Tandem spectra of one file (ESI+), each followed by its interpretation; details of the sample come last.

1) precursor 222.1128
(222.113 100) C12H16NO3+ (precursor), (178.123 40) C11H16NO+ loss of CO2, (119.049 34) C8H7O+, (163.039 23) C9H7O3+ loss of C3H9N, (135.044 13) C8H7O2+ loss of C4H9NO, (91.054 12) C7H7+
(163.075 4) C10H11O2+ loss of C2H5NO
Composition C12H16NO3+; not identified further. Eluted at 9.2 min.

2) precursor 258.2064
(226.181 100) C13H24NO2+ loss of CH4O, (240.268 40), (163.149 22) C12H19+ loss of C2H9NO3, (180.175 19) C12H22N+ loss of C2H6O3, (83.086 12) C6H11+, (97.101 11) C7H13+
(181.160 5) C12H21O+ loss of C2H7NO2, (81.070 5) C6H9+, (95.086 5) C7H11+, (208.170 4), (151.888 3), (223.170 3)
(109.102 3), (107.086 3), (105.127 3), (227.931 3), (173.133 3)
Ion C14H28NO3+, likely [M+H]+ of C14H27NO3; structure open. Likely class: Fatty Acyls. Eluted at 9.2 min.
Possible structures for C14H27NO3 [M+H]+ (probability): COC(=O)CCCCCCCCCCCC(N)=O (in silico), p=0.09; 14-amino-14-oxotetradecanoic acid, NC(=O)CCCCCCCCCCCCC(=O)O (in silico), p=0.03; something else, p=0.88

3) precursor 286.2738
(268.264 100) C17H34NO+ loss of H2O, (286.274 52) C17H36NO2+ (precursor), (86.060 21) C4H8NO+, (100.076 11) C5H10NO+, (104.070 4)
Ion C17H36NO2+, likely [M+H]+ of C17H35NO2; structure open. Eluted at 9.2 min.

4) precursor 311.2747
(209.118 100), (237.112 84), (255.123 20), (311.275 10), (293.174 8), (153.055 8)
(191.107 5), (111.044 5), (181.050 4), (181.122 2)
No annotation. Eluted at 9.3 min.

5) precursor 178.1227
(178.123 100) C11H16NO+ (precursor), (119.049 37) C8H7O+ loss of C3H9N, (91.054 11) C7H7+ loss of C4H9NO
Composition C11H16NO+; not identified further. Eluted at 9.3 min.
Possible structures for C11H16NO [M]+ (probability): trimethyl(phenacyl)azanium, C[N+](C)(C)CC(=O)c1ccccc1, p=0.15; (2-formylphenyl)methyl-trimethylazanium, C[N+](C)(C)Cc1ccccc1C=O, p=0.05; something else, p=0.80

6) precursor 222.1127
(222.113 100) C12H16NO3+ (precursor), (119.049 39) C8H7O+, (178.123 35) C11H16NO+ loss of CO2, (163.039 24) C9H7O3+ loss of C3H9N, (91.054 13) C7H7+, (135.044 12) C8H7O2+ loss of C4H9NO
(163.075 10) C10H11O2+ loss of C2H5NO
Composition C12H16NO3+; not identified further. Eluted at 9.3 min.

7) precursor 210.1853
(210.185 100) C13H24NO+ (precursor), (95.086 14) C7H11+, (192.102 11), (81.070 9) C6H9+, (109.101 8) C8H13+, (168.077 5)
(83.086 5) C6H11+, (151.039 3), (93.070 3) C7H9+, (107.086 2) C8H11+, (175.147 2) C13H19+ loss of H2O + NH3, (105.070 2) C8H9+
(97.101 2) C7H13+, (121.101 2) C9H13+ loss of C4H11NO, (133.101 2) C10H13+ loss of C3H11NO, (118.050 2), (193.159 2) C13H21O+ loss of NH3, (164.116 2)
Composition C13H24NO+; not identified further. Eluted at 9.4 min.
Possible structures for C13H25NO2 [M+H-H2O]+ (probability): 13-aminotridec-8-enoic acid, NCCCCC=CCCCCCCC(=O)O, p=0.30; something else, p=0.70

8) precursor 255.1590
(227.128 100) C12H19O4+ loss of C2H4, (163.112 54) C11H15O+ loss of C3H8O3, (135.117 32) C10H15+, (145.101 16) C11H13+, (95.086 12) C7H11+, (181.122 12) C11H17O2+ loss of C3H6O2
(107.086 8) C8H11+, (93.070 8) C7H9+, (121.101 7) C9H13+, (209.117 5) C12H17O3+ loss of C2H6O, (81.070 5) C6H9+, (119.086 4) C9H11+
(79.054 4) C6H7+, (107.049 3), (83.086 3), (121.065 2), (117.070 2)
Ion C14H23O4+, likely [M+H]+ of C14H22O4; structure open. Eluted at 9.4 min.

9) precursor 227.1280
(227.128 100) C12H19O4+ (precursor), (163.112 74) C11H15O+ loss of CH2O2 + H2O, (135.117 45) C10H15+ loss of C2H4O4, (95.086 20) C7H11+, (90.977 20), (145.101 19) C11H13+ loss of CH6O4
(181.123 15) C11H17O2+ loss of CH2O2, (107.086 14) C8H11+, (93.070 12) C7H9+, (121.102 10) C9H13+, (81.070 8) C6H9+, (119.086 6) C9H11+
(79.054 6) C6H7+, (83.086 5) C6H11+, (107.049 5) C7H7O+, (209.118 4) C12H17O3+ loss of H2O, (121.065 4) C8H9O+, (99.044 3) C5H7O2+
Composition C12H19O4+; not identified further. Eluted at 9.4 min.

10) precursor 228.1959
(95.086 100) C7H11+, (175.148 86) C13H19+ loss of 2 H2O + NH3, (109.101 60) C8H13+, (83.086 45) C6H11+, (81.070 38) C6H9+, (193.159 38) C13H21O+ loss of H2O + NH3
(97.101 26) C7H13+, (133.101 20) C10H13+ loss of C3H13NO2, (228.196 18) C13H26NO2+ (precursor), (119.086 17) C9H11+, (147.117 16) C11H15+ loss of C2H11NO2, (93.070 13) C7H9+
(151.148 12) C11H19+ loss of C2H7NO2, (135.117 11) C10H15+ loss of C3H11NO2, (111.081 10) C7H11O+, (163.966 10), (137.096 10), (97.065 10) C6H9O+
Composition C13H26NO2+; not identified further. Eluted at 9.4 min.

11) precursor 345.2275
(175.097 100) C8H15O4+, (83.086 53) C6H11+, (111.081 34) C7H11O+, (157.086 31) C8H13O3+, (139.076 11) C8H11O2+, (135.117 10) C10H15+
(153.128 8) C10H17O+, (95.086 7) C7H11+, (81.070 6) C6H9+, (337.358 6), (171.138 5) C10H19O2+, (197.873 5)
(217.927 5), (85.910 5)
Ion C18H33O6+, likely [M+H]+ of C18H32O6; structure open. Eluted at 9.5 min.
Possible structures for C18H32O6 [M+H]+ (probability): O=C(O)CCCCCCCCCOC(=O)CCCCCCC(=O)O (in silico), p=0.10; something else, p=0.90

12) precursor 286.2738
(268.264 100) C17H34NO+ loss of H2O, (286.274 42) C17H36NO2+ (precursor), (269.175 16), (100.076 13) C5H10NO+, (87.044 11) C4H7O2+, (226.253 11) C15H32N+ loss of C2H4O2
(268.298 8), (209.154 2), (86.060 2), (251.163 2)
Ion C17H36NO2+, likely [M+H]+ of C17H35NO2; structure open. Eluted at 9.5 min.

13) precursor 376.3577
(376.358 100) C25H46NO+ (precursor), (91.054 28) C7H7+, (284.295 23) C18H38NO+ loss of C7H8, (268.299 2) C18H38N+
Ion C25H46NO+, likely [M]+ of C25H46NO; structure open. Eluted at 9.6 min.
Possible structures for C25H46NO [M]+ (probability): benzyl-(2-hydroxyhexadecyl)-dimethylazanium, CCCCCCCCCCCCCCC(O)C[N+](C)(C)Cc1ccccc1, p=0.46; something else, p=0.54

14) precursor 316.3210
(316.321 100) C19H42NO2+ (precursor), (106.086 24), (88.076 15), (85.101 2) C6H13+, (255.232 1), (298.310 1) C19H40NO+ loss of H2O
Composition C19H42NO2+; not identified further. Eluted at 9.7 min.

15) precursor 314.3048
(296.294 100) C19H38NO+ loss of H2O, (314.306 41) C19H40NO2+ (precursor), (86.060 22) C4H8NO+, (100.076 11) C5H10NO+, (86.097 4) C5H12N+, (273.299 3)
(104.071 3), (85.101 3), (155.107 2)
Ion C19H40NO2+, likely [M+H]+ of C19H39NO2; structure open. Eluted at 9.9 min.

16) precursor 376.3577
(376.358 100) C25H46NO+ (precursor), (91.054 30) C7H7+, (284.294 18) C18H38NO+ loss of C7H8, (268.299 6) C18H38N+, (149.060 1), (95.086 1)
(266.283 1), (109.101 1), (277.216 1), (83.086 1), (156.139 1), (170.152 1)
Ion C25H46NO+, likely [M]+ of C25H46NO; structure open. Eluted at 9.9 min.
Possible structures for C25H46NO [M]+ (probability): benzyl-(2-hydroxyhexadecyl)-dimethylazanium, CCCCCCCCCCCCCCC(O)C[N+](C)(C)Cc1ccccc1, p=0.46; something else, p=0.54

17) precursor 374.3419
(374.342 100) C25H44NO+ (precursor), (91.054 31) C7H7+, (282.279 24) C18H36NO+ loss of C7H8, (255.232 4), (109.101 1), (95.086 1)
Composition C25H44NO+; not identified further. Eluted at 9.9 min.
Possible structures (probability): benzyl-hexadecanoyl-dimethylazanium, CCCCCCCCCCCCCCCC(=O)[N+](C)(C)Cc1ccccc1 as [M]+, p=0.17; n-benzyloctadecanamide, CCCCCCCCCCCCCCCCCC(=O)NCc1ccccc1 as [M+H]+, p=0.05; CC(=O)CCCCCCCCCCCCCC[N+](C)(C)Cc1ccccc1 as [M]+ (in silico), p=0.03; something else, p=0.75

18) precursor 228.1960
(95.086 100) C7H11+, (175.148 80) C13H19+ loss of 2 H2O + NH3, (109.101 67) C8H13+, (83.086 39) C6H11+, (81.070 38) C6H9+, (193.159 36) C13H21O+ loss of H2O + NH3
(97.101 28) C7H13+, (133.101 22) C10H13+ loss of C3H13NO2, (119.086 21) C9H11+, (228.196 18) C13H26NO2+ (precursor), (211.170 13) C13H23O2+ loss of NH3, (147.117 12) C11H15+ loss of C2H11NO2
(151.148 12) C11H19+ loss of C2H7NO2, (111.081 12) C7H11O+, (93.070 10) C7H9+, (137.096 10), (97.065 10) C6H9O+, (123.117 9) C9H15+
Composition C13H26NO2+; not identified further. Eluted at 9.9 min.

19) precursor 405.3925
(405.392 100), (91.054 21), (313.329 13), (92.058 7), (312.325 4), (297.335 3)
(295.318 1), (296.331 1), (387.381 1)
Unknown. Eluted at 10.1 min.

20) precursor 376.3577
(376.358 100) C25H46NO+ (precursor), (91.054 24) C7H7+, (136.112 15) C9H14N+, (268.299 6) C18H38N+, (239.236 5) C16H31O+, (284.295 5) C18H38NO+ loss of C7H8
(97.101 5) C7H13+, (83.086 5) C6H11+, (178.123 3) C11H16NO+, (111.117 3) C8H15+, (95.086 2) C7H11+, (335.217 1)
(85.101 1) C6H13+, (81.070 1) C6H9+, (109.101 1) C8H13+, (365.020 1), (321.135 1), (86.000 1)
Ion C25H46NO+, likely [M]+ of C25H46NO; structure open. Likely class: Benzene and substituted derivatives. Eluted at 10.1 min.
Possible structures for C25H46NO [M]+ (probability): CCCCCCCCCCCCCCCC(O)[N+](C)(C)Cc1ccccc1 (in silico), p=0.09; CCCCCCCCCCCCC(O)CCC[N+](C)(C)Cc1ccccc1 (in silico), p=0.05; benzyl-(2-hydroxyhexadecan-3-yl)-dimethylazanium, CCCCCCCCCCCCCC(C(C)O)[N+](C)(C)Cc1ccccc1, p=0.04; benzyl-(2-hydroxyhexadecyl)-dimethylazanium, CCCCCCCCCCCCCCC(O)C[N+](C)(C)Cc1ccccc1, p=0.03; something else, p=0.79

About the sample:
MS platform: Q-Exactive
Run type: blank
Method: Q-Exactive LC-MS/MS
Project: DOM Scripps Pier - 02162016
